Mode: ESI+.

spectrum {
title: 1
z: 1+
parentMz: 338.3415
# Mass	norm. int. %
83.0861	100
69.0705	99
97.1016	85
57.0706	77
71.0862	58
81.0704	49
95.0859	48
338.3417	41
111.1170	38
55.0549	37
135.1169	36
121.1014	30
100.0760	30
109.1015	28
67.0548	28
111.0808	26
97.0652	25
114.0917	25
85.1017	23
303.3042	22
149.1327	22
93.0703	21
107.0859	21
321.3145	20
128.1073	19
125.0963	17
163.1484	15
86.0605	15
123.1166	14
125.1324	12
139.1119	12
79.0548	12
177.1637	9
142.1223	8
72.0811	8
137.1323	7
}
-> FA 22:1 amide, C22H43NO, [M+H]+ (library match). Double-bond position and branching are not determined. Compound class: fatty acid amide. Elutes at 834 s.
Peak assignments: m/z 55.0549 C4H7+ | m/z 57.0706 C4H9+ | m/z 67.0548 C5H7+ | m/z 69.0705 C5H9+ | m/z 71.0862 C5H11+ | m/z 79.0548 C6H7+ | m/z 81.0704 C6H9+ | m/z 83.0861 C6H11+ | m/z 85.1017 C6H13+ | m/z 86.0605 C4H8NO+ | m/z 93.0703 C7H9+ | m/z 95.0859 C7H11+ | m/z 97.0652 C6H9O+ | m/z 97.1016 C7H13+ | m/z 100.0760 C5H10NO+ | m/z 107.0859 C8H11+ | m/z 109.1015 C8H13+ | m/z 111.0808 C7H11O+ | m/z 111.1170 C8H15+ | m/z 114.0917 C6H12NO+ | m/z 121.1014 C9H13+ | m/z 123.1166 C9H15+ | m/z 125.0963 C8H13O+ | m/z 125.1324 C9H17+ | m/z 128.1073 C7H14NO+ | m/z 135.1169 C10H15+ | m/z 137.1323 C10H17+ | m/z 139.1119 C9H15O+ (C13H29N lost) | m/z 142.1223 C8H16NO+ (C14H28 lost) | m/z 149.1327 C11H17+ (C11H27NO lost) | m/z 163.1484 C12H19+ (C10H25NO lost) | m/z 177.1637 C13H21+ (C9H23NO lost) | m/z 338.3417 C22H44NO+ (precursor)

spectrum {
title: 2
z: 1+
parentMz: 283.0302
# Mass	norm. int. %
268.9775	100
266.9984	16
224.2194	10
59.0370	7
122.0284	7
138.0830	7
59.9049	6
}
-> No confident match or formula. Elutes at 791 s.

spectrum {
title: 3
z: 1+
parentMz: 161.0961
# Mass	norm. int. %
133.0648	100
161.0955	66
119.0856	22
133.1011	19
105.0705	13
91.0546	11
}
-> Ion formula C11H13O+; adduct and structure open. Estimated probability 1.00. Elutes at 787 s.
Peak assignments: m/z 91.0546 C7H7+ (C4H6O lost) | m/z 105.0705 C8H9+ (C3H4O lost) | m/z 119.0856 C9H11+ (C2H2O lost) | m/z 133.0648 C9H9O+ (C2H4 lost) | m/z 133.1011 C10H13+ (CO lost) | m/z 161.0955 C11H13O+ (precursor)

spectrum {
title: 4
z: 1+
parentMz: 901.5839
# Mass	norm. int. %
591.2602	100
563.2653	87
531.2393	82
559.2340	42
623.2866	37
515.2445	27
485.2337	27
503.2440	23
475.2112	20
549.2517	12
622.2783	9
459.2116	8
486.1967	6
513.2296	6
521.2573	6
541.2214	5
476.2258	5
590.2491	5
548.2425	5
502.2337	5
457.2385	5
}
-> C56H77N4O6+; most likely C56H76N4O6 as [M+H]+. No structure assigned. Likely class: Tetrapyrroles and derivatives. Estimated probability 0.94. Elutes at 809 s.
Peak assignments: m/z 459.2116 C36H27+ | m/z 486.1967 C35H24N3+ | m/z 502.2337 C29H32N3O5+ | m/z 531.2393 C33H31N4O3+ | m/z 549.2517 C33H33N4O4+ | m/z 559.2340 C34H31N4O4+ | m/z 563.2653 C34H35N4O4+ | m/z 591.2602 C35H35N4O5+ | m/z 623.2866 C36H39N4O6+

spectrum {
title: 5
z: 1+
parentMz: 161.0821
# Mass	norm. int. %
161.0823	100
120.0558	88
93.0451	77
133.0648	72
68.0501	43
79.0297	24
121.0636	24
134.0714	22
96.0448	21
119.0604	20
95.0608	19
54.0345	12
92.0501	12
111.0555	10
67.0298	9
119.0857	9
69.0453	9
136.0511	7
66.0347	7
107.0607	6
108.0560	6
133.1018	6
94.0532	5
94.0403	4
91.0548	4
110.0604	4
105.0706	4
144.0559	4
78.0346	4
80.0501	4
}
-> Ion formula C8H9N4+; adduct and structure open. Estimated probability 1.00. Elutes at 994 s.
Peak assignments: m/z 54.0345 C3H4N+ (C5H5N3 lost) | m/z 66.0347 C4H4N+ (C4H5N3 lost) | m/z 67.0298 C3H3N2+ (C5H6N2 lost) | m/z 68.0501 C4H6N+ (C4H3N3 lost) | m/z 69.0453 C3H5N2+ (C5H4N2 lost) | m/z 78.0346 C5H4N+ (C3H5N3 lost) | m/z 79.0297 C4H3N2+ (C4H6N2 lost) | m/z 80.0501 C5H6N+ (C3H3N3 lost) | m/z 92.0501 C6H6N+ (C2H3N3 lost) | m/z 93.0451 C5H5N2+ (C3H4N2 lost) | m/z 94.0403 C4H4N3+ (C4H5N lost) | m/z 95.0608 C5H7N2+ (C3H2N2 lost) | m/z 107.0607 C6H7N2+ (C2H2N2 lost) | m/z 108.0560 C5H6N3+ (C3H3N lost) | m/z 119.0604 C7H7N2+ (CH2N2 lost) | m/z 120.0558 C6H6N3+ (C2H3N lost) | m/z 121.0636 C6H7N3+• | m/z 134.0714 C7H8N3+ (HCN lost) | m/z 144.0559 C8H6N3+ (NH3 lost) | m/z 161.0823 C8H9N4+ (precursor)

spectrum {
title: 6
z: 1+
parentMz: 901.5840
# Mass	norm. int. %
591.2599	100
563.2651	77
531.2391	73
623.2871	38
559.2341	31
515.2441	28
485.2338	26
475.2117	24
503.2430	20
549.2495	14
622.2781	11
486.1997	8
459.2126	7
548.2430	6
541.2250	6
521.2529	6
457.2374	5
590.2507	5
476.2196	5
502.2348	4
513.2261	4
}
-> C56H77N4O6+; most likely C56H76N4O6 as [M+H]+. No structure assigned. Estimated probability 0.94. Elutes at 783 s.
Peak assignments: m/z 457.2374 C30H33O4+ | m/z 459.2126 C36H27+ | m/z 475.2117 C29H31O6+ | m/z 476.2196 C27H30N3O5+ | m/z 502.2348 C29H32N3O5+ | m/z 503.2430 C31H35O6+ | m/z 531.2391 C33H31N4O3+ | m/z 549.2495 C33H33N4O4+ | m/z 559.2341 C34H31N4O4+ | m/z 563.2651 C34H35N4O4+ | m/z 591.2599 C35H35N4O5+ | m/z 622.2781 C36H38N4O6+• | m/z 623.2871 C36H39N4O6+

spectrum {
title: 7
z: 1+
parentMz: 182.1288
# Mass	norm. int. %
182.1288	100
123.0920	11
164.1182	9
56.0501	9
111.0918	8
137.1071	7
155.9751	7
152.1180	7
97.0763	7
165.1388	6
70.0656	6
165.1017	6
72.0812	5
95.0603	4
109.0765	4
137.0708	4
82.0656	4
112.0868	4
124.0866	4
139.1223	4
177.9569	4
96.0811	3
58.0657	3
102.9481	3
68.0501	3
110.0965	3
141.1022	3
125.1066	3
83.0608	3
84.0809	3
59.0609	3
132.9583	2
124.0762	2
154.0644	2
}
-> Ion formula C9H16N3O+; adduct and structure open. Estimated probability 0.98. Elutes at 979 s.
Peak assignments: m/z 56.0501 C3H6N+ (C6H10N2O lost) | m/z 58.0657 C3H8N+ (C6H8N2O lost) | m/z 59.0609 C2H7N2+ (C7H9NO lost) | m/z 68.0501 C4H6N+ (C5H10N2O lost) | m/z 70.0656 C4H8N+ (C5H8N2O lost) | m/z 72.0812 C4H10N+ (C5H6N2O lost) | m/z 82.0656 C5H8N+ (C4H8N2O lost) | m/z 83.0608 C4H7N2+ (C5H9NO lost) | m/z 84.0809 C5H10N+ (C4H6N2O lost) | m/z 95.0603 C5H7N2+ (C4H9NO lost) | m/z 96.0811 C6H10N+ (C3H6N2O lost) | m/z 97.0763 C5H9N2+ (C4H7NO lost) | m/z 109.0765 C6H9N2+ (C3H7NO lost) | m/z 110.0965 C7H12N+ (C2H4N2O lost) | m/z 111.0918 C6H11N2+ (C3H5NO lost) | m/z 112.0868 C5H10N3+ (C4H6O lost) | m/z 123.0920 C7H11N2+ (C2H5NO lost) | m/z 124.0762 C7H10NO+ (C2H6N2 lost) | m/z 124.0866 C6H10N3+ (C3H6O lost) | m/z 137.0708 C7H9N2O+ (C2H7N lost) | m/z 137.1071 C8H13N2+ (CH3NO lost) | m/z 139.1223 C8H15N2+ (HNCO lost) | m/z 141.1022 C7H13N2O+ (C2H3N lost) | m/z 152.1180 C8H14N3+ (CH2O lost) | m/z 164.1182 C9H14N3+ (H2O lost) | m/z 165.1017 C9H13N2O+ (NH3 lost) | m/z 182.1288 C9H16N3O+ (precursor)

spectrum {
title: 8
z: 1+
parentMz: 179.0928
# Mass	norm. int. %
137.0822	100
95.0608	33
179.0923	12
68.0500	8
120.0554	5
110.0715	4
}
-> Ion formula C8H11N4O+; adduct and structure open. Estimated probability 1.00. Elutes at 982 s.
Peak assignments: m/z 68.0500 C4H6N+ (C4H5N3O lost) | m/z 95.0608 C5H7N2+ (C3H4N2O lost) | m/z 110.0715 C5H8N3+ (C3H3NO lost) | m/z 120.0554 C6H6N3+ (C2H5NO lost) | m/z 137.0822 C6H9N4+ (C2H2O lost) | m/z 179.0923 C8H11N4O+ (precursor)

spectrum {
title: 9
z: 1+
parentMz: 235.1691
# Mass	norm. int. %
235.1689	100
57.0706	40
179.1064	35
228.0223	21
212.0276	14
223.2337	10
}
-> C15H23O2+; most likely C15H22O2 as [M+H]+. No structure assigned. Estimated probability 0.90. Elutes at 1055 s.
Candidates for C15H22O2 [M+H]+, with the chance of each: 3,5-Ditert-butyl-4-hydroxybenzaldehyde, CC(C)(C)c1cc(C=O)cc(C(C)(C)C)c1O: 44% | 3,5-Di-tert-butylsalicylaldehyde, CC(C)(C)c1cc(C=O)c(O)c(C(C)(C)C)c1: 14% | none of these: 42%
Peak assignments: m/z 57.0706 C4H9+ (C11H14O2 lost) | m/z 179.1064 C11H15O2+ (C4H8 lost) | m/z 235.1689 C15H23O2+ (precursor)

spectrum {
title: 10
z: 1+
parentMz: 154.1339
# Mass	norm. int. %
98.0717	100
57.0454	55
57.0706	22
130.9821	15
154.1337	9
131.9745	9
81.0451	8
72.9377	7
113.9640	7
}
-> C8H16N3+; most likely C8H15N3 as [M+H]+. No structure assigned. Estimated probability 0.92. Elutes at 961 s.
Peak assignments: m/z 57.0454 C2H5N2+ (C6H11N lost) | m/z 57.0706 C4H9+ (C4H7N3 lost) | m/z 81.0451 C4H5N2+ (C4H11N lost) | m/z 98.0717 C4H8N3+ (C4H8 lost) | m/z 154.1337 C8H16N3+ (precursor)

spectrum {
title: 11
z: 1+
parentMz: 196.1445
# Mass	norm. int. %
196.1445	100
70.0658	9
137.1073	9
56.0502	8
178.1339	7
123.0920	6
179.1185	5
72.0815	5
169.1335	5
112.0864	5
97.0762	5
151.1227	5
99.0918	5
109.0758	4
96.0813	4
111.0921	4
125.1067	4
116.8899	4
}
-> Ion formula C10H18N3O+; adduct and structure open. Estimated probability 0.98. Elutes at 982 s.
Candidates for C10H17N3O [M+H]+, with the chance of each: 1-amino-8-methyl-3,6-diazatricyclo[4.3.1.13,8]undecan-9-one, CC12CN3CCN(C1)CC(N)(C3)C2=O: 20% | CC12CN3CN(C1)CC(C)(C3)C2=NO: 3% | none of these: 77%
Peak assignments: m/z 56.0502 C3H6N+ (C7H12N2O lost) | m/z 70.0658 C4H8N+ (C6H10N2O lost) | m/z 72.0815 C4H10N+ (C6H8N2O lost) | m/z 96.0813 C6H10N+ (C4H8N2O lost) | m/z 97.0762 C5H9N2+ (C5H9NO lost) | m/z 99.0918 C5H11N2+ (C5H7NO lost) | m/z 109.0758 C6H9N2+ (C4H9NO lost) | m/z 111.0921 C6H11N2+ (C4H7NO lost) | m/z 112.0864 C5H10N3+ (C5H8O lost) | m/z 123.0920 C7H11N2+ (C3H7NO lost) | m/z 125.1067 C7H13N2+ (C3H5NO lost) | m/z 137.1073 C8H13N2+ (C2H5NO lost) | m/z 151.1227 C9H15N2+ (CH3NO lost) | m/z 169.1335 C9H17N2O+ (HCN lost) | m/z 178.1339 C10H16N3+ (H2O lost) | m/z 179.1185 C10H15N2O+ (NH3 lost) | m/z 196.1445 C10H18N3O+ (precursor)

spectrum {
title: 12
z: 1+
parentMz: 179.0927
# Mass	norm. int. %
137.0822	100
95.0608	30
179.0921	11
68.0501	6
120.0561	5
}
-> Ion formula C8H11N4O+; adduct and structure open. Estimated probability 1.00. Elutes at 1014 s.
Peak assignments: m/z 68.0501 C4H6N+ (C4H5N3O lost) | m/z 95.0608 C5H7N2+ (C3H4N2O lost) | m/z 120.0561 C6H6N3+ (C2H5NO lost) | m/z 137.0822 C6H9N4+ (C2H2O lost) | m/z 179.0921 C8H11N4O+ (precursor)

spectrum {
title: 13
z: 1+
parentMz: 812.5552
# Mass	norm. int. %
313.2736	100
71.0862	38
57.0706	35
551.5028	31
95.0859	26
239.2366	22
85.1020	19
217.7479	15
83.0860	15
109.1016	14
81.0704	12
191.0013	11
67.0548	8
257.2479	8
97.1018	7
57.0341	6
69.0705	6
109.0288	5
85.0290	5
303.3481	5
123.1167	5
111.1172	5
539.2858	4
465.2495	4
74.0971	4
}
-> [M+NH4]+ of SQDG 16:0_16:0, C41H78O12S (rule-based lipid annotation). The spectrum gives chain length, not branching or attachment site. Elutes at 858 s.
Peak assignments: m/z 57.0341 C3H5O+ | m/z 57.0706 C4H9+ | m/z 67.0548 C5H7+ | m/z 69.0705 C5H9+ | m/z 71.0862 C5H11+ | m/z 74.0971 C4H12N+ | m/z 81.0704 C6H9+ | m/z 83.0860 C6H11+ | m/z 85.0290 C4H5O2+ | m/z 85.1020 C6H13+ | m/z 95.0859 C7H11+ | m/z 97.1018 C7H13+ | m/z 109.0288 C6H5O2+ | m/z 109.1016 C8H13+ | m/z 111.1172 C8H15+ | m/z 123.1167 C9H15+ | m/z 191.0013 C6H7O5S+ | m/z 239.2366 C16H31O+ | m/z 257.2479 C16H33O2+ | m/z 313.2736 C19H37O3+

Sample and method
Sample origin: Scytonema hofmannii PCC 7110
Acquired on: Q Exactive HF
Study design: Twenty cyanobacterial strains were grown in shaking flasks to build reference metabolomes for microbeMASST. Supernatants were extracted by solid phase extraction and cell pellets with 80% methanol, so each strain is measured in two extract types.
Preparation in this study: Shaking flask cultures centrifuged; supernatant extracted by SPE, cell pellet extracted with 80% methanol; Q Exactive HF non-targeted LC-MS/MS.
This injection: setting: shaking flask culture; extract: solid phase extraction; material: culture supernatant
Dataset: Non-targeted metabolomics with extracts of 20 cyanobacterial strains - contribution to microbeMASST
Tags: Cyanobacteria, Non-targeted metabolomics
